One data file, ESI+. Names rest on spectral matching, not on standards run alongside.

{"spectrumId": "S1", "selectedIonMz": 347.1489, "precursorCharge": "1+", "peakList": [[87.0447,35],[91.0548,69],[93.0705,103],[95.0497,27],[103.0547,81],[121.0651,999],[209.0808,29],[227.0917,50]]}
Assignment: C19H23O6+; most likely C19H22O6 as [M+H]+. No structure assigned. Collision energy 27.5.
Peak formulas, by exact mass: m/z 91.0548 C7H7+ | m/z 93.0705 C7H9+ | m/z 103.0547 C8H7+ | m/z 121.0651 C8H9O+ | m/z 227.0917 C11H15O5+ loss of C8H8O
Chance of each structure: CC=C1C(O)OC=C(C(O)OC)C1CC(=O)OCCc1ccc(O)cc1 as [M+H-H2O]+ (0.07) | CC=C1COC=C(C(=O)OC)C1CC(=O)OCCc1ccc(O)cc1 as [M+H]+ (in silico) (0.05) | none of these (0.88)

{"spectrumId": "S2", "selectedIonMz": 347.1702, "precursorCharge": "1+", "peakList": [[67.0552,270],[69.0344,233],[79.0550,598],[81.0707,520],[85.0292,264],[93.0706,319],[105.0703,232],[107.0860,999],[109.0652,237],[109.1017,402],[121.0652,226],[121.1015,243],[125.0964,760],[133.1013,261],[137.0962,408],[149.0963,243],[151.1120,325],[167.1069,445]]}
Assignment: Composition C16H27O8+; not identified further. Collision energy 27.5.
Peak formulas, by exact mass: m/z 67.0552 C5H7+ | m/z 69.0344 C4H5O+ | m/z 79.0550 C6H7+ | m/z 81.0707 C6H9+ | m/z 85.0292 C4H5O2+ | m/z 93.0706 C7H9+ | m/z 105.0703 C8H9+ | m/z 107.0860 C8H11+ | m/z 109.0652 C7H9O+ | m/z 109.1017 C8H13+ | m/z 121.0652 C8H9O+ | m/z 121.1015 C9H13+ | m/z 125.0964 C8H13O+ | m/z 133.1013 C10H13+ | m/z 137.0962 C9H13O+ | m/z 149.0963 C10H13O+ loss of C6H14O7 | m/z 151.1120 C10H15O+ loss of C6H12O7 | m/z 167.1069 C10H15O2+ loss of C6H12O6

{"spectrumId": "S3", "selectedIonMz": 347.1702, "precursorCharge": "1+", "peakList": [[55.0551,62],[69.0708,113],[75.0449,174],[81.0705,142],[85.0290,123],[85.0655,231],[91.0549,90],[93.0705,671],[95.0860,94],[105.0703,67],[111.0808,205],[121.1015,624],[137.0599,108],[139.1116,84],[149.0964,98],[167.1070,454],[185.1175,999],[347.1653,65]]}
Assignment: C16H27O8+; most likely C16H26O8 as [M+H]+. No structure assigned. Collision energy 27.5.
Peak formulas, by exact mass: m/z 55.0551 C4H7+ | m/z 69.0708 C5H9+ | m/z 75.0449 C3H7O2+ | m/z 81.0705 C6H9+ | m/z 85.0290 C4H5O2+ | m/z 85.0655 C5H9O+ | m/z 91.0549 C7H7+ | m/z 93.0705 C7H9+ | m/z 95.0860 C7H11+ | m/z 105.0703 C8H9+ | m/z 111.0808 C7H11O+ | m/z 121.1015 C9H13+ | m/z 137.0599 C8H9O2+ | m/z 139.1116 C9H15O+ | m/z 149.0964 C10H13O+ loss of C6H14O7 | m/z 167.1070 C10H15O2+ loss of C6H12O6 | m/z 185.1175 C10H17O3+ loss of C6H10O5

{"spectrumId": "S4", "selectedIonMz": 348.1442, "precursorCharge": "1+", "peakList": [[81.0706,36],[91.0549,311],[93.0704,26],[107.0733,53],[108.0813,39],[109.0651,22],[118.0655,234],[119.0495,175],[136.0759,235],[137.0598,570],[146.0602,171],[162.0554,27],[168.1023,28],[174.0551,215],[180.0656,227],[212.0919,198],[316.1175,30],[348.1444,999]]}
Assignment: Composition C18H22NO6+; not identified further. Collision energy 27.5.
Peak formulas, by exact mass: m/z 81.0706 C6H9+ | m/z 91.0549 C7H7+ | m/z 93.0704 C7H9+ | m/z 108.0813 C7H10N+ | m/z 118.0655 C8H8N+ | m/z 119.0495 C8H7O+ | m/z 136.0759 C8H10NO+ | m/z 137.0598 C8H9O2+ | m/z 146.0602 C9H8NO+ | m/z 162.0554 C9H8NO2+ loss of C9H14O4 | m/z 168.1023 C9H14NO2+ loss of C9H8O4 | m/z 174.0551 C10H8NO2+ loss of C8H14O4 | m/z 180.0656 C9H10NO3+ loss of C9H12O3 | m/z 212.0919 C10H14NO4+ loss of C8H8O2 | m/z 348.1444 C18H22NO6+ (precursor)

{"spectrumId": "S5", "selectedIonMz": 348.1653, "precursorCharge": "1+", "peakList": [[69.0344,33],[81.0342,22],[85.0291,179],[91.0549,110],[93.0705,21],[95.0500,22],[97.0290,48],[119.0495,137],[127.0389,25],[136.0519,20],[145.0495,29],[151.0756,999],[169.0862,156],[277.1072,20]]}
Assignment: Tentative: Homovanillyl alcohol 4-O-glucoside (C15H22O8, [M+NH4]+), O(c1ccc(CCO)cc1OC)C1OC(CO)C(O)C(O)C1O, or a close isomer. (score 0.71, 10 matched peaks). Collision energy 27.5.
Peak formulas, by exact mass: m/z 81.0342 C5H5O+ | m/z 85.0291 C4H5O2+ | m/z 91.0549 C7H7+ | m/z 93.0705 C7H9+ | m/z 119.0495 C8H7O+ | m/z 145.0495 C6H9O4+ | m/z 151.0756 C9H11O2+ loss of C6H15NO6 | m/z 169.0862 C9H13O3+ loss of C6H13NO5

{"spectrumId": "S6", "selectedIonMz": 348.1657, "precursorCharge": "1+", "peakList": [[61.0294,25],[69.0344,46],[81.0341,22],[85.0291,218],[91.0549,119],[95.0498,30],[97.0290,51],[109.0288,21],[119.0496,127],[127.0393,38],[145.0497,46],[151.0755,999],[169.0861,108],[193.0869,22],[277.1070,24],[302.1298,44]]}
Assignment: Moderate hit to Homovanillyl alcohol 4-O-glucoside, OC1C(Oc2ccc(CCO)cc2OC)OC(CO)C(O)C1O; C15H22O8 as [M+NH4]+. The formula is firmer than the structure. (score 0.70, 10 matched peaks). Collision energy 27.5.
Peak formulas, by exact mass: m/z 81.0341 C5H5O+ | m/z 85.0291 C4H5O2+ | m/z 91.0549 C7H7+ | m/z 119.0496 C8H7O+ | m/z 145.0497 C6H9O4+ | m/z 151.0755 C9H11O2+ loss of C6H15NO6 | m/z 169.0861 C9H13O3+ loss of C6H13NO5

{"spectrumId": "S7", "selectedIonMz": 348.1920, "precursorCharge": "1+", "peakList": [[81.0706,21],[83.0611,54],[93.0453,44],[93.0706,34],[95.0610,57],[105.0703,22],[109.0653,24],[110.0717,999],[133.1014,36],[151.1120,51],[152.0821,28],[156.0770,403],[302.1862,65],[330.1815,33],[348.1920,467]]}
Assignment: C18H26N3O4+; most likely C18H25N3O4 as [M+H]+. No structure assigned. Collision energy 27.5.
Peak formulas, by exact mass: m/z 83.0611 C4H7N2+ | m/z 93.0453 C5H5N2+ | m/z 95.0610 C5H7N2+ | m/z 110.0717 C5H8N3+ | m/z 151.1120 C10H15O+ loss of C8H11N3O3 | m/z 156.0770 C6H10N3O2+ loss of C12H16O2 | m/z 302.1862 C17H24N3O2+ loss of CH2O2 | m/z 348.1920 C18H26N3O4+ (precursor)
Chance of each structure for C18H25N3O4 [M+H]+: CCC=CCC1C(=O)CCC1CC(=O)NC(Cc1cnc[nH]1)C(=O)O (in silico) (0.15) | none of these (0.85)

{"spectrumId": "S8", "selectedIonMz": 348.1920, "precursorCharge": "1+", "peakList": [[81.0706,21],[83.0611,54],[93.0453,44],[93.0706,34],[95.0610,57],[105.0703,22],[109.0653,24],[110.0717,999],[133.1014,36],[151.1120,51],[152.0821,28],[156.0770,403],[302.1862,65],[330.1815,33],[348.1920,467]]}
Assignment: C18H26N3O4+; most likely C18H25N3O4 as [M+H]+. No structure assigned. Collision energy 27.5.
Peak formulas, by exact mass: m/z 83.0611 C4H7N2+ | m/z 93.0453 C5H5N2+ | m/z 95.0610 C5H7N2+ | m/z 110.0717 C5H8N3+ | m/z 151.1120 C10H15O+ loss of C8H11N3O3 | m/z 156.0770 C6H10N3O2+ loss of C12H16O2 | m/z 302.1862 C17H24N3O2+ loss of CH2O2 | m/z 348.1920 C18H26N3O4+ (precursor)
Chance of each structure for C18H25N3O4 [M+H]+: CCC=CCC1C(=O)CCC1CC(=O)NC(Cc1cnc[nH]1)C(=O)O (in silico) (0.15) | none of these (0.85)

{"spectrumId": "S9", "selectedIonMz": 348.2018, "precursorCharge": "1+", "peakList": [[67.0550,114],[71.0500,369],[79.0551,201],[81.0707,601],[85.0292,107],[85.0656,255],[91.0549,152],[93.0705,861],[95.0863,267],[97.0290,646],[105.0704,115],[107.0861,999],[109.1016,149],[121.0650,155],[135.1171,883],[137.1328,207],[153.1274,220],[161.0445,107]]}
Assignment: Composition C16H30NO7+; not identified further. Collision energy 27.5.
Peak formulas, by exact mass: m/z 67.0550 C5H7+ | m/z 71.0500 C4H7O+ | m/z 79.0551 C6H7+ | m/z 81.0707 C6H9+ | m/z 85.0292 C4H5O2+ | m/z 85.0656 C5H9O+ | m/z 91.0549 C7H7+ | m/z 93.0705 C7H9+ | m/z 95.0863 C7H11+ | m/z 97.0290 C5H5O2+ | m/z 105.0704 C8H9+ | m/z 107.0861 C8H11+ | m/z 109.1016 C8H13+ | m/z 121.0650 C8H9O+ | m/z 135.1171 C10H15+ | m/z 137.1328 C10H17+ | m/z 153.1274 C10H17O+ loss of C6H13NO6 | m/z 161.0445 C6H9O5+ loss of C10H21NO2

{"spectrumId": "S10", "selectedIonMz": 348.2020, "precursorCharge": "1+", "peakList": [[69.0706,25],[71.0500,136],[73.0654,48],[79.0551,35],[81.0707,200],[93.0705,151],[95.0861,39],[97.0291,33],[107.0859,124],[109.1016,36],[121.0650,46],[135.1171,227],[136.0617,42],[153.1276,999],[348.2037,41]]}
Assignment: Composition C16H30NO7+; not identified further. Collision energy 27.5.
Peak formulas, by exact mass: m/z 71.0500 C4H7O+ | m/z 73.0654 C4H9O+ | m/z 81.0707 C6H9+ | m/z 93.0705 C7H9+ | m/z 107.0859 C8H11+ | m/z 121.0650 C8H9O+ | m/z 135.1171 C10H15+ | m/z 153.1276 C10H17O+ loss of C6H13NO6 | m/z 348.2037 C16H30NO7+ (precursor)

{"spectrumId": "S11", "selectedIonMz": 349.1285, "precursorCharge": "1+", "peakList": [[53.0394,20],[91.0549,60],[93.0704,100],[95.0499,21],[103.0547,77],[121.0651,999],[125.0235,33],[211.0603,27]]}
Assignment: Composition C18H21O7+; not identified further. Collision energy 27.5.
Peak formulas, by exact mass: m/z 91.0549 C7H7+ | m/z 93.0704 C7H9+ | m/z 103.0547 C8H7+ | m/z 121.0651 C8H9O+

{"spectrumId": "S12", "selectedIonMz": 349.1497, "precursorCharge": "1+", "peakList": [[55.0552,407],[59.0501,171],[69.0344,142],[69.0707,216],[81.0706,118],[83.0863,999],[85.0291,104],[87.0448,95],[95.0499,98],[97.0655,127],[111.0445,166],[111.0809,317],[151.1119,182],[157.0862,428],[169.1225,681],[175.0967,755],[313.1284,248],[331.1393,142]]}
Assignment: C15H25O9+; most likely C15H24O9 as [M+H]+. No structure assigned. Collision energy 27.5.
Peak formulas, by exact mass: m/z 55.0552 C4H7+ | m/z 59.0501 C3H7O+ | m/z 69.0344 C4H5O+ | m/z 69.0707 C5H9+ | m/z 81.0706 C6H9+ | m/z 83.0863 C6H11+ | m/z 85.0291 C4H5O2+ | m/z 87.0448 C4H7O2+ | m/z 95.0499 C6H7O+ | m/z 97.0655 C6H9O+ | m/z 111.0445 C6H7O2+ | m/z 111.0809 C7H11O+ | m/z 151.1119 C10H15O+ loss of C5H10O8 | m/z 157.0862 C8H13O3+ loss of C7H12O6 | m/z 169.1225 C10H17O2+ loss of C5H8O7 | m/z 175.0967 C8H15O4+ loss of C7H10O5 | m/z 313.1284 C15H21O7+ loss of 2 H2O | m/z 331.1393 C15H23O8+ loss of H2O
Chance of each structure for C15H24O9 [M+H]+: O=C(O)CCCCCCC(=O)OC1CC(O)(C(=O)O)CC(O)C1O (in silico) (0.21) | none of these (0.79)

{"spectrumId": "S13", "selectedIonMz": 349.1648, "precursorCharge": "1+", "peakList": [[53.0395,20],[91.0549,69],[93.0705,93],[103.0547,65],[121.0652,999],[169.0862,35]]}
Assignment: Composition C19H25O6+; not identified further. Collision energy 27.5.
Peak formulas, by exact mass: m/z 91.0549 C7H7+ | m/z 93.0705 C7H9+ | m/z 103.0547 C8H7+ | m/z 121.0652 C8H9O+

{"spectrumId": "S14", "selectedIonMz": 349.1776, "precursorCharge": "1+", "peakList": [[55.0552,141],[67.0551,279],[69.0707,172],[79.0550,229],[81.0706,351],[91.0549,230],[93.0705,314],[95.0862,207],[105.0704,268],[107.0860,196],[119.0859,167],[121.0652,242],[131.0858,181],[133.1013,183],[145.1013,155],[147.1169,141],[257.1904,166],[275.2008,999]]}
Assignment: C18H30KO4+; most likely C18H30O4 as [M+K]+. No structure assigned. Collision energy 27.5.
Peak formulas, by exact mass: m/z 55.0552 C4H7+ | m/z 67.0551 C5H7+ | m/z 69.0707 C5H9+ | m/z 79.0550 C6H7+ | m/z 81.0706 C6H9+ | m/z 91.0549 C7H7+ | m/z 93.0705 C7H9+ | m/z 95.0862 C7H11+ | m/z 105.0704 C8H9+ | m/z 107.0860 C8H11+ | m/z 119.0859 C9H11+ | m/z 121.0652 C8H9O+ | m/z 131.0858 C10H11+ | m/z 133.1013 C10H13+ | m/z 145.1013 C11H13+ | m/z 147.1169 C11H15+ | m/z 257.1904 C18H25O+ loss of H5KO3 | m/z 275.2008 C18H27O2+ loss of H3KO2

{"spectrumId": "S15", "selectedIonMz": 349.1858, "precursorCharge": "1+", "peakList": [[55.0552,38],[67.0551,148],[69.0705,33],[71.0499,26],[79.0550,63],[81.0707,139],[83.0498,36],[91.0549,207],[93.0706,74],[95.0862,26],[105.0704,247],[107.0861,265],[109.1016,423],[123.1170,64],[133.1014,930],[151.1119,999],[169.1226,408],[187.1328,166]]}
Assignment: Composition C16H29O8+; not identified further. Collision energy 27.5.
Peak formulas, by exact mass: m/z 67.0551 C5H7+ | m/z 79.0550 C6H7+ | m/z 81.0707 C6H9+ | m/z 91.0549 C7H7+ | m/z 93.0706 C7H9+ | m/z 105.0704 C8H9+ | m/z 107.0861 C8H11+ | m/z 109.1016 C8H13+ | m/z 123.1170 C9H15+ | m/z 133.1014 C10H13+ | m/z 151.1119 C10H15O+ loss of C6H14O7 | m/z 169.1226 C10H17O2+ loss of C6H12O6 | m/z 187.1328 C10H19O3+ loss of C6H10O5

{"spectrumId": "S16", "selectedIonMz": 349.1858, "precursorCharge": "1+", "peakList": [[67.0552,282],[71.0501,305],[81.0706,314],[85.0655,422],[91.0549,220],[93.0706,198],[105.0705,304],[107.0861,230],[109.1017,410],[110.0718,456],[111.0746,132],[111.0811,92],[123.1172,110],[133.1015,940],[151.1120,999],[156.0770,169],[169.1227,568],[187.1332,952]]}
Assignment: Composition C16H29O8+; not identified further. Collision energy 27.5.
Peak formulas, by exact mass: m/z 67.0552 C5H7+ | m/z 71.0501 C4H7O+ | m/z 81.0706 C6H9+ | m/z 85.0655 C5H9O+ | m/z 91.0549 C7H7+ | m/z 93.0706 C7H9+ | m/z 105.0705 C8H9+ | m/z 107.0861 C8H11+ | m/z 109.1017 C8H13+ | m/z 111.0811 C7H11O+ | m/z 123.1172 C9H15+ | m/z 133.1015 C10H13+ | m/z 151.1120 C10H15O+ loss of C6H14O7 | m/z 169.1227 C10H17O2+ loss of C6H12O6 | m/z 187.1332 C10H19O3+ loss of C6H10O5

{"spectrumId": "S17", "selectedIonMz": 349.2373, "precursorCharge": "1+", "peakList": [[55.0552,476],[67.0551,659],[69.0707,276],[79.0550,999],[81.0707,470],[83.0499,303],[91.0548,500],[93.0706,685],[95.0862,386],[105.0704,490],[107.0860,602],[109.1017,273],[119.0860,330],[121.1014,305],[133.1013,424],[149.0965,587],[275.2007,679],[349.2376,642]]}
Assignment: Composition C21H33O4+; not identified further. Collision energy 27.5.
Peak formulas, by exact mass: m/z 55.0552 C4H7+ | m/z 67.0551 C5H7+ | m/z 69.0707 C5H9+ | m/z 79.0550 C6H7+ | m/z 81.0707 C6H9+ | m/z 83.0499 C5H7O+ | m/z 91.0548 C7H7+ | m/z 93.0706 C7H9+ | m/z 95.0862 C7H11+ | m/z 105.0704 C8H9+ | m/z 107.0860 C8H11+ | m/z 109.1017 C8H13+ | m/z 119.0860 C9H11+ | m/z 121.1014 C9H13+ | m/z 133.1013 C10H13+ | m/z 149.0965 C10H13O+ | m/z 275.2007 C18H27O2+ loss of C3H6O2 | m/z 349.2376 C21H33O4+ (precursor)
Chance of each structure for C21H34O5 [M+H-H2O]+: CCC=CCC1C(=O)C=CC1CCCCCCCC(=O)OCC(O)CO (0.38) | none of these (0.62)

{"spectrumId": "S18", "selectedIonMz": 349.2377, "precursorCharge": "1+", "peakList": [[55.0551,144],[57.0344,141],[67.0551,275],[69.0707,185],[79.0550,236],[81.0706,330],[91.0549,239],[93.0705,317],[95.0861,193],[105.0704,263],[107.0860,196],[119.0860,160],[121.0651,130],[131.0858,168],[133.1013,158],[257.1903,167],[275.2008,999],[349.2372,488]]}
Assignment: Composition C21H33O4+; not identified further. Collision energy 27.5.
Peak formulas, by exact mass: m/z 55.0551 C4H7+ | m/z 57.0344 C3H5O+ | m/z 67.0551 C5H7+ | m/z 69.0707 C5H9+ | m/z 79.0550 C6H7+ | m/z 81.0706 C6H9+ | m/z 91.0549 C7H7+ | m/z 93.0705 C7H9+ | m/z 95.0861 C7H11+ | m/z 105.0704 C8H9+ | m/z 107.0860 C8H11+ | m/z 119.0860 C9H11+ | m/z 121.0651 C8H9O+ | m/z 131.0858 C10H11+ | m/z 133.1013 C10H13+ | m/z 257.1903 C18H25O+ loss of C3H8O3 | m/z 275.2008 C18H27O2+ loss of C3H6O2 | m/z 349.2372 C21H33O4+ (precursor)
Chance of each structure for C21H34O5 [M+H-H2O]+: CCC=CCC1C(=O)C=CC1CCCCCCCC(=O)OCC(O)CO (0.38) | none of these (0.62)

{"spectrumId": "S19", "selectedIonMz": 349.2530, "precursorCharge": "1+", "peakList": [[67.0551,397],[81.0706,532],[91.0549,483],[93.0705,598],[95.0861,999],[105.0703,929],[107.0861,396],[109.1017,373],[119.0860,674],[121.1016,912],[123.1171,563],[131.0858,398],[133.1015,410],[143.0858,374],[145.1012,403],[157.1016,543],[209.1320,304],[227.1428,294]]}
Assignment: Composition C25H33O+; not identified further. Collision energy 27.5.
Peak formulas, by exact mass: m/z 67.0551 C5H7+ | m/z 81.0706 C6H9+ | m/z 91.0549 C7H7+ | m/z 93.0705 C7H9+ | m/z 95.0861 C7H11+ | m/z 105.0703 C8H9+ | m/z 107.0861 C8H11+ | m/z 109.1017 C8H13+ | m/z 119.0860 C9H11+ | m/z 121.1016 C9H13+ | m/z 123.1171 C9H15+ | m/z 131.0858 C10H11+ | m/z 133.1015 C10H13+ | m/z 143.0858 C11H11+ | m/z 145.1012 C11H13+ | m/z 157.1016 C12H13+ loss of C13H20O | m/z 227.1428 C16H19O+ loss of C9H14
Chance of each structure: CC(C=O)=CC=CC=C(C)C=CC=C(C)C=CC1C(C)=CC(O)CC1(C)C as [M+H-H2O]+ (0.09) | CC(C=O)=CC=CC=C(C)C=CC=C(C)C=CC1C(C)=CC=CC1(C)C as [M+H]+ (in silico) (0.04) | CC(C)=CC=CC(C)=CC=CC(C)=CC=CC=C(C)C=CC=C(C)C=O as [M+H]+ (in silico) (0.03) | none of these (0.84)

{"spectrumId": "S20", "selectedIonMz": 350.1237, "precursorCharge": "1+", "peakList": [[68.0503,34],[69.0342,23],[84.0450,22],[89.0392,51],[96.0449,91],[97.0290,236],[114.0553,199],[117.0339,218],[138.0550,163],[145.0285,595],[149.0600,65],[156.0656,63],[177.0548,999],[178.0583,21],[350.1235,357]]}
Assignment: Composition C17H20NO7+; not identified further. Collision energy 27.5.
Peak formulas, by exact mass: m/z 89.0392 C7H5+ | m/z 96.0449 C5H6NO+ | m/z 97.0290 C5H5O2+ | m/z 114.0553 C5H8NO2+ | m/z 117.0339 C8H5O+ | m/z 138.0550 C7H8NO2+ | m/z 145.0285 C9H5O2+ | m/z 149.0600 C9H9O2+ | m/z 156.0656 C7H10NO3+ loss of C10H10O4 | m/z 177.0548 C10H9O3+ loss of C7H11NO4 | m/z 350.1235 C17H20NO7+ (precursor)

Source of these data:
Study organism: Osmanthus fragrans
Mass spectrometer: Q Exactive
Dataset: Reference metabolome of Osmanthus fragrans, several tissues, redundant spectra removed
